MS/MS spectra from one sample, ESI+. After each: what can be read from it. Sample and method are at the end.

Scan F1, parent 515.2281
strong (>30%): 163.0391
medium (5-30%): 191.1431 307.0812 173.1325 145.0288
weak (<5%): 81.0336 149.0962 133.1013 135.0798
Best ion formula, uncertain: C28H35O9+. Retention 2.9 min.
Fragment ions: 145.0288 C9H5O2+ | 163.0391 C9H7O3+ | 173.1325 C13H17+ | 191.1431 C13H19O+ | 307.0812 C15H15O7+

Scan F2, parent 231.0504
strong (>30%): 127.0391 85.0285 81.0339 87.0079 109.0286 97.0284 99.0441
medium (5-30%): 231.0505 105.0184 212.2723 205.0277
Composition C9H11O7+; not identified further. Retention 3.6 min.
Fragment ions: 81.0339 C5H5O+ | 85.0285 C4H5O2+ | 87.0079 C3H3O3+ | 97.0284 C5H5O2+ | 99.0441 C5H7O2+ | 105.0184 C3H5O4+ | 109.0286 C6H5O2+ | 127.0391 C6H7O3+ | 231.0505 C9H11O7+ (precursor)

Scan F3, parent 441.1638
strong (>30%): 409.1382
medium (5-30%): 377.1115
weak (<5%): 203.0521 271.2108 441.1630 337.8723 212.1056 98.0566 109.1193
No confident match or formula. Retention 3.0 min.

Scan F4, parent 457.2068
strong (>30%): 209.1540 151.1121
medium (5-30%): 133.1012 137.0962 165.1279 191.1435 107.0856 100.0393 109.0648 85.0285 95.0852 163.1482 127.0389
Composition C22H33O10+; not identified further. Class: Fatty Acyls. Retention 2.9 min.
Fragment ions: 85.0285 C4H5O2+ | 95.0852 C7H11+ | 107.0856 C8H11+ | 109.0648 C7H9O+ | 127.0389 C6H7O3+ | 133.1012 C10H13+ | 137.0962 C9H13O+ | 151.1121 C10H15O+ | 163.1482 C12H19+ | 165.1279 C11H17O+ | 191.1435 C13H19O+ | 209.1540 C13H21O2+

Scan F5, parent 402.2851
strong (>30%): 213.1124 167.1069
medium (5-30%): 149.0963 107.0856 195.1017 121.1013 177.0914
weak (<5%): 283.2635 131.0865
Best ion formula, uncertain: C21H40NO6+. Retention 5.4 min.
Fragment ions: 107.0856 C8H11+ | 121.1013 C9H13+ | 149.0963 C10H13O+ | 167.1069 C10H15O2+ | 177.0914 C11H13O2+ | 195.1017 C11H15O3+ | 213.1124 C11H17O4+

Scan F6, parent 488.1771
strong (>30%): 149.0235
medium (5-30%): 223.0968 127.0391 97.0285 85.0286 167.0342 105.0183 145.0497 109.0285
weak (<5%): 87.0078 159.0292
C21H30NO12+; most likely C21H26O12 as [M+NH4]+. No structure assigned. Class: Carboxylic acids and derivatives. Retention 3.4 min.
Fragment ions: 85.0286 C4H5O2+ | 97.0285 C5H5O2+ | 105.0183 C3H5O4+ | 109.0285 C6H5O2+ | 127.0391 C6H7O3+ | 145.0497 C6H9O4+ | 149.0235 C8H5O3+ | 167.0342 C8H7O4+ | 223.0968 C12H15O4+
Chance of each structure for C21H26O12 [M+NH4]+: CCCCOC(=O)c1ccccc1C(=O)OC1OC(COC(=O)CC(=O)O)C(O)C(O)C1O (in silico) 17% | not listed 83%

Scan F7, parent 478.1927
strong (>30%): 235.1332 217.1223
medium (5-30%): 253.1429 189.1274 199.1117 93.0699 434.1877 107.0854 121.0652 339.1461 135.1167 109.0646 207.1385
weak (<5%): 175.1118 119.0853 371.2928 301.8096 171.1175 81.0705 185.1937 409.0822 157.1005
Best ion formula, uncertain: C20H32NO12+. Retention 3.2 min.
Fragment ions: 81.0705 C6H9+ | 93.0699 C7H9+ | 107.0854 C8H11+ | 109.0646 C7H9O+ | 119.0853 C9H11+ | 121.0652 C8H9O+ | 135.1167 C10H15+ | 171.1175 C13H15+ | 175.1118 C12H15O+ | 189.1274 C13H17O+ | 199.1117 C14H15O+ | 207.1385 C13H19O2+ | 217.1223 C14H17O2+ | 235.1332 C14H19O3+ | 253.1429 C14H21O4+

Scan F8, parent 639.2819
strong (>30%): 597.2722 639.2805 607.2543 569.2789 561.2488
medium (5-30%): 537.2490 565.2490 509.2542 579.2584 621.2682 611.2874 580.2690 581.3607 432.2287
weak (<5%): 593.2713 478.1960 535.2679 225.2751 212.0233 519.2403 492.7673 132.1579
Composition C36H39N4O7+; not identified further. Class: Tetrapyrroles and derivatives. Retention 5.5 min.
Fragment ions: 432.2287 C26H30N3O3+ | 478.1960 C26H28N3O6+ | 537.2490 C32H33N4O4+ | 561.2488 C34H33N4O4+ loss of C2H6O3 | 569.2789 C35H39NO6+• | 579.2584 C34H35N4O5+ loss of C2H4O2 | 597.2722 C34H37N4O6+ loss of C2H2O | 607.2543 C35H35N4O6+ loss of CH4O | 611.2874 C35H39N4O6+ loss of CO | 639.2805 C36H39N4O7+ (precursor)

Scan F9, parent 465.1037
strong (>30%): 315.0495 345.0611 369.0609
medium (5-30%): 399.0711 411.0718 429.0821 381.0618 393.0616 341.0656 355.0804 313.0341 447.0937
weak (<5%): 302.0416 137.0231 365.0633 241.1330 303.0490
Composition C21H21O12+; not identified further. Retention 2.1 min.
Fragment ions: 313.0341 C16H9O7+ | 315.0495 C16H11O7+ | 341.0656 C18H13O7+ | 345.0611 C17H13O8+ | 355.0804 C19H15O7+ | 369.0609 C19H13O8+ loss of C2H8O4 | 381.0618 C20H13O8+ loss of CH8O4 | 393.0616 C21H13O8+ loss of H8O4 | 399.0711 C20H15O9+ loss of CH6O3 | 411.0718 C21H15O9+ loss of 3 H2O | 429.0821 C21H17O10+ loss of 2 H2O | 447.0937 C21H19O11+ loss of H2O

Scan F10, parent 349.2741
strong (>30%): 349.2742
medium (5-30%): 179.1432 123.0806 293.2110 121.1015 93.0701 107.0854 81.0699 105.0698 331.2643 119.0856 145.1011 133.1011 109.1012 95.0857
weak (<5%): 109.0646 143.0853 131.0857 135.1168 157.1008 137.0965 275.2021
C22H37O3+; most likely C22H36O3 as [M+H]+. No structure assigned. Retention 5.4 min.
Fragment ions: 81.0699 C6H9+ | 93.0701 C7H9+ | 95.0857 C7H11+ | 105.0698 C8H9+ | 107.0854 C8H11+ | 109.0646 C7H9O+ | 109.1012 C8H13+ | 119.0856 C9H11+ | 121.1015 C9H13+ | 123.0806 C8H11O+ | 131.0857 C10H11+ | 133.1011 C10H13+ | 135.1168 C10H15+ | 137.0965 C9H13O+ | 143.0853 C11H11+ | 145.1011 C11H13+ | 157.1008 C12H13+ | 179.1432 C12H19O+ | 293.2110 C18H29O3+ loss of C4H8 | 331.2643 C22H35O2+ loss of H2O | 349.2742 C22H37O3+ (precursor)
Chance of each structure for C22H36O3 [M+H]+: 12,15-Epoxy-13,14-dimethyleicosa-10,12,14-trienoic acid, CCCCCc1oc(C=CCCCCCCCCC(=O)O)c(C)c1C 20% | CC1(C)CCCC(C)(C)C23OOC12C12OC31C(C)(C)CCCC2(C)C 5% | not listed 75%

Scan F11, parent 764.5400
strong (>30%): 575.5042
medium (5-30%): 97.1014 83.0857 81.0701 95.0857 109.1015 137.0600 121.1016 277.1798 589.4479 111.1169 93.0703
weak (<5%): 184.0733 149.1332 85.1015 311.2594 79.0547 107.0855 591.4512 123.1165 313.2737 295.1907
C40H79NO10P+; most likely C40H75O10P as [M+NH4]+. No structure assigned. Class: Glycerophospholipids. Retention 5.3 min.
Fragment ions: 81.0701 C6H9+ | 83.0857 C6H11+ | 93.0703 C7H9+ | 95.0857 C7H11+ | 97.1014 C7H13+ | 109.1015 C8H13+ | 111.1169 C8H15+ | 121.1016 C9H13+ | 137.0600 C8H9O2+ | 277.1798 C17H25O3+ | 575.5042 C37H67O4+

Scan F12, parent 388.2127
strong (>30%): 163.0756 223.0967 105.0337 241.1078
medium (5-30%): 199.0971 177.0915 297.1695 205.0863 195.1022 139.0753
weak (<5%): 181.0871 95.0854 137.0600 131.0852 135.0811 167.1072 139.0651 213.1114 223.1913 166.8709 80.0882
Composition C22H30NO5+; not identified further. Retention 5.3 min.
Fragment ions: 105.0337 C7H5O+ | 139.0753 C8H11O2+ | 163.0756 C10H11O2+ | 177.0915 C11H13O2+ | 195.1022 C11H15O3+ | 199.0971 C10H15O4+ | 205.0863 C12H13O3+ | 223.0967 C12H15O4+ | 241.1078 C12H17O5+ | 297.1695 C16H25O5+ loss of C6H5N

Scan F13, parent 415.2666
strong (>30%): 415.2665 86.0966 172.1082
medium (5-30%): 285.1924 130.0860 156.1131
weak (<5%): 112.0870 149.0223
C18H35N6O5+; most likely C18H34N6O5 as [M+H]+. No structure assigned. Class: Polypeptides. Retention 2.0 min.
Fragment ions: 86.0966 C5H12N+ | 112.0870 C5H10N3+ | 130.0860 C6H12NO2+ | 156.1131 C7H14N3O+ | 172.1082 C7H14N3O2+ | 285.1924 C13H25N4O3+ | 415.2665 C18H35N6O5+ (precursor)

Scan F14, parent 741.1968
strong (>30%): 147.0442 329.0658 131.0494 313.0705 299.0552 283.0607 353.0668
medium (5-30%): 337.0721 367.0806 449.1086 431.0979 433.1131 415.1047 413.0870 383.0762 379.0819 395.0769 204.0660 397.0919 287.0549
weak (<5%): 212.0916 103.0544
No confident match or formula. Retention 2.8 min.

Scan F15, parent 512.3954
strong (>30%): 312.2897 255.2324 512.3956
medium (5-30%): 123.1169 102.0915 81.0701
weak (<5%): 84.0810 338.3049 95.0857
Best ion formula, uncertain: C29H54NO6+. Retention 5.3 min.
Fragment ions: 81.0701 C6H9+ | 84.0810 C5H10N+ | 102.0915 C5H12NO+ | 123.1169 C9H15+ | 255.2324 C16H31O2+ | 312.2897 C19H38NO2+ | 512.3956 C29H54NO6+ (precursor)

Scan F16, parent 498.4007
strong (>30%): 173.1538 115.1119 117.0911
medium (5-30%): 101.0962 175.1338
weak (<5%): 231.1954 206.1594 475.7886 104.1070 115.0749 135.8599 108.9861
C25H56NO8+; most likely C25H52O8 as [M+NH4]+. No structure assigned. Class: Organooxygen compounds. Retention 5.2 min.
Fragment ions: 101.0962 C6H13O+ | 115.1119 C7H15O+ | 117.0911 C6H13O2+ | 173.1538 C10H21O2+ | 175.1338 C9H19O3+ | 231.1954 C13H27O3+
Chance of each structure for C25H52O8 [M+NH4]+: CCCCOCC(C)OCC(C)OCC(C)OCC(C)OCC(C)OCC(C)OCC(C)O 30% | CC(C)COC(C)COC(C)COC(C)COC(C)COC(C)COC(C)COC(C)CO 8% | CCC(C)OCC(C)OCC(C)OCC(C)OCC(C)OCC(C)OCC(C)OCC(C)O 6% | CCCCOC(C)COC(C)COC(C)COC(C)COC(C)COC(C)COC(C)CO 6% | not listed 50%

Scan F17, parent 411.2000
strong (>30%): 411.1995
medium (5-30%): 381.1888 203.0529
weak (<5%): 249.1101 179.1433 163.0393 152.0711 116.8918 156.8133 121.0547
C19H32NaO8+; most likely C19H32O8 as [M+Na]+. No structure assigned. Retention 2.5 min.
Fragment ions: 163.0393 C9H7O3+ | 179.1433 C12H19O+ | 203.0529 C6H12NaO6+ | 249.1101 C12H18NaO4+ | 381.1888 C18H30NaO7+ loss of CH2O | 411.1995 C19H32NaO8+ (precursor)

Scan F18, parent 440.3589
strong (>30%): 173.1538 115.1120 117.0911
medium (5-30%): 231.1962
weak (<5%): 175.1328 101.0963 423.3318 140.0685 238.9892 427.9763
C22H50NO7+; most likely C22H46O7 as [M+NH4]+. No structure assigned. Retention 5.0 min.
Fragment ions: 101.0963 C6H13O+ | 115.1120 C7H15O+ | 117.0911 C6H13O2+ | 173.1538 C10H21O2+ | 175.1328 C9H19O3+ | 231.1962 C13H27O3+ | 423.3318 C22H47O7+ loss of NH3
Chance of each structure for C22H46O7 [M+NH4]+: CCCCOCC(C)OCC(C)OCC(C)OCC(C)OCC(C)OCC(C)O 42% | CCCCOC(C)COC(C)COC(C)COC(C)COC(C)COC(C)CO 18% | CC(C)COC(C)COC(C)COC(C)COC(C)COC(C)COC(C)CO 9% | not listed 31%

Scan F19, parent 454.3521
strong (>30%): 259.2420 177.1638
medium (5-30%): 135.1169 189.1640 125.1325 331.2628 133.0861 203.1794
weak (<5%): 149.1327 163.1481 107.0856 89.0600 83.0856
C26H48NO5+; most likely C26H44O5 as [M+NH4]+. No structure assigned. Class: Prenol lipids. Retention 5.7 min.
Fragment ions: 125.1325 C9H17+ | 135.1169 C10H15+ | 149.1327 C11H17+ | 177.1638 C13H21+ | 189.1640 C14H21+ | 203.1794 C15H23+ | 259.2420 C19H31+
Chance of each structure for C26H44O5 [M+NH4]+: CC(C)C1=CC2CCC3C(C)(C(=O)OCCOCCOCCO)CCCC3(C)C2CC1 (in silico) 12% | not listed 88%

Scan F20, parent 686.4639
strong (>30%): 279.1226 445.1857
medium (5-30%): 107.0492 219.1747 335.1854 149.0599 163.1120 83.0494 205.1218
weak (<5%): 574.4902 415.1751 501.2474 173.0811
C40H64NO8+; most likely C40H60O8 as [M+NH4]+. No structure assigned. Class: Benzene and substituted derivatives. Retention 5.7 min.
Fragment ions: 83.0494 C5H7O+ | 107.0492 C7H7O+ | 149.0599 C9H9O2+ | 163.1120 C11H15O+ | 205.1218 C13H17O2+ | 219.1747 C15H23O+ | 279.1226 C15H19O5+ | 335.1854 C19H27O5+ | 445.1857 C24H29O8+
Chance of each structure for C40H60O8 [M+NH4]+: CC(C)(C)c1cc(CCC(=O)OCC2(COC(=O)CCc3cc(C(C)(C)C)c(O)c(C(C)(C)C)c3)COCOC2)cc(C(C)(C)C)c1O (in silico) 19% | CC(COC=O)(COC(=O)CCc1cc(C(C)(C)C)c(O)c(C(C)(C)C)c1)COC(=O)CCc1cc(C(C)(C)C)c(O)c(C(C)(C)C)c1 5% | not listed 76%

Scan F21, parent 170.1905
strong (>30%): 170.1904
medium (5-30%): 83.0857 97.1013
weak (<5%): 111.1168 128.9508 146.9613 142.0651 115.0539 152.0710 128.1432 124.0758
Composition C11H24N+; not identified further. Retention 1.0 min.
Fragment ions: 83.0857 C6H11+ loss of C5H13N | 97.1013 C7H13+ loss of C4H11N | 111.1168 C8H15+ loss of C3H9N | 128.1432 C8H18N+ loss of C3H6 | 170.1904 C11H24N+ (precursor)

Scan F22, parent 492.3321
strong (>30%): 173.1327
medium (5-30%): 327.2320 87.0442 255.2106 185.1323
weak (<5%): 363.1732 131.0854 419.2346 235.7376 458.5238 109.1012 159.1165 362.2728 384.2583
C28H46NO6+; most likely C28H42O6 as [M+NH4]+. No structure assigned. Class: Prenol lipids. Retention 5.6 min.
Fragment ions: 87.0442 C4H7O2+ | 173.1327 C13H17+ | 185.1323 C14H17+ | 255.2106 C19H27+ | 327.2320 C22H31O2+
Chance of each structure for C28H42O6 [M+NH4]+: CC(=O)OCCOCCOCCOC(=O)C1(C)CCCC2(C)c3ccc(C(C)C)cc3CCC12 (in silico) 23% | not listed 77%

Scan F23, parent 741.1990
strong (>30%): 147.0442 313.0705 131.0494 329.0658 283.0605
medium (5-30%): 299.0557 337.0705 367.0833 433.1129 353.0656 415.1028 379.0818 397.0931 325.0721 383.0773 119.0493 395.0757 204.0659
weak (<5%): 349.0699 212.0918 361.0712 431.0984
No confident match or formula. Retention 2.8 min.

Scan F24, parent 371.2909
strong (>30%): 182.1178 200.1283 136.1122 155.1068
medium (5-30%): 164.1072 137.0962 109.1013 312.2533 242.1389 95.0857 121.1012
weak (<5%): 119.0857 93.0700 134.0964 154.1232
C20H39N2O4+; most likely C20H35NO4 as [M+NH4]+. No structure assigned. Class: Fatty Acyls. Retention 5.4 min.
Fragment ions: 95.0857 C7H11+ | 109.1013 C8H13+ | 119.0857 C9H11+ | 121.1012 C9H13+ | 136.1122 C9H14N+ | 137.0962 C9H13O+ | 155.1068 C9H15O2+ | 164.1072 C10H14NO+ | 182.1178 C10H16NO2+ | 200.1283 C10H18NO3+ | 242.1389 C12H20NO4+ | 312.2533 C18H34NO3+ loss of C2H5NO

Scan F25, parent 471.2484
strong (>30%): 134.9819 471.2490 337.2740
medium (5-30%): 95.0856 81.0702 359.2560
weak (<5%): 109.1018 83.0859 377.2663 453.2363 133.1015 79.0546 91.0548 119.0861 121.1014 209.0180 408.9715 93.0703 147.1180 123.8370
C22H41NaO7P+; most likely C22H41O7P as [M+Na]+. No structure assigned. Class: Glycerophospholipids. Retention 5.2 min.
Fragment ions: 81.0702 C6H9+ | 95.0856 C7H11+ | 109.1018 C8H13+ | 134.9819 CH5NaO4P+ | 337.2740 C21H37O3+ | 359.2560 C21H36NaO3+ | 471.2490 C22H41NaO7P+ (precursor)
Chance of each structure for C22H41O7P [M+Na]+: CCCCCC=CCC=CCCCCCCCC(=O)OCC(O)COP(=O)(O)OC 43% | CCCCCC=CCC=CCCCCCCCC(=O)OC(CO)COP(=O)(O)OC (in silico) 6% | not listed 51%

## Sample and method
Source: Cucumis melo (melon)
Mass spectrometer: Q Exactive
Treatment: Bacillus subtilis triple mutant alone
Material: leaves
Time: 5 days
Data set: bacterized leaves
Keywords: Leaves changes after bacterization
